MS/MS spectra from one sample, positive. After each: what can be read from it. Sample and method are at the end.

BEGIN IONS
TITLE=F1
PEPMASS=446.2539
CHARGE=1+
107.0855 100 C8H11+
119.0855 999 C9H11+
129.0546 32
133.0650 35
135.0803 340 C9H11O+
END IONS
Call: Ion formula C25H36NO6+; adduct and structure open. (p = 1.00). Observed at 297 s.

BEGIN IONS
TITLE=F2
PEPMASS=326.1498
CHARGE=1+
185.0708 330 C11H9N2O+
212.0815 56 C12H10N3O+
213.0658 278 C12H9N2O2+
280.1440 999 C17H18N3O+
326.1497 319 C18H20N3O3+ (precursor)
END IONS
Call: Likely formula C18H19N3O3 ([M+H]+, ion C18H20N3O3+). (p = 1.00). Observed at 294 s.
Possible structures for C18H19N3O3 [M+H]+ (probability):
CCC(C)C(NC(=O)c1cc2c(cn1)[nH]c1ccccc12)C(=O)O: 0.05
CC(C)CC(NC(=O)c1nccc2c1[nH]c1ccccc12)C(=O)O (in silico): 0.04
CC(C)CC(NC(=O)c1cc2c(cn1)[nH]c1ccccc12)C(=O)O: 0.03
other: 0.88

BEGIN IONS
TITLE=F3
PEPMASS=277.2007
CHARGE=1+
87.0440 999 C4H7O2+
96.0520 59
115.1117 254 C7H15O+
117.0907 114 C6H13O2+
173.1536 123 C10H21O2+
188.9628 64
END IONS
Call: Likely formula C14H28O5 ([M+H]+, ion C14H29O5+). (p = 0.99). Observed at 294 s.

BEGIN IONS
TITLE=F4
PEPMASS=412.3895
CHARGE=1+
100.0755 42 C5H10NO+
114.0913 65 C6H12NO+
282.2786 999 C18H36NO+
395.3633 41 C24H47N2O2+
412.3895 963 C24H50N3O2+ (precursor)
END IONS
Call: Formula only (level 4): C24H49N3O2, [M+H]+. Observed at 298 s.

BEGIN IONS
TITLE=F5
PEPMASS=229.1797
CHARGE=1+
81.0700 152 C6H9+
83.0856 61 C6H11+
95.0855 999 C7H11+
109.1015 97 C8H13+
151.1481 159 C11H19+
169.1587 207 C11H21O+
181.0974 106
END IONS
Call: Likely formula C13H24O3 ([M+H]+, ion C13H25O3+). (p = 0.87). Observed at 298 s.
Possible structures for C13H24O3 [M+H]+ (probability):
10-oxoundecyl acetate, CC(=O)CCCCCCCCCOC(C)=O: 0.09
11-hydroxyundec-2-enyl acetate, CC(=O)OCC=CCCCCCCCCO: 0.04
other: 0.87

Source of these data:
Sample origin: Bacillus cereus
Mass spectrometer: Q Exactive
Preparation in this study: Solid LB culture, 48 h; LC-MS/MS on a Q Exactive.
Sample metadata: genotype: cesD mutant; strain: AH187; medium: LB agar; time: 48 h
Data set: Baccereus
MassIVE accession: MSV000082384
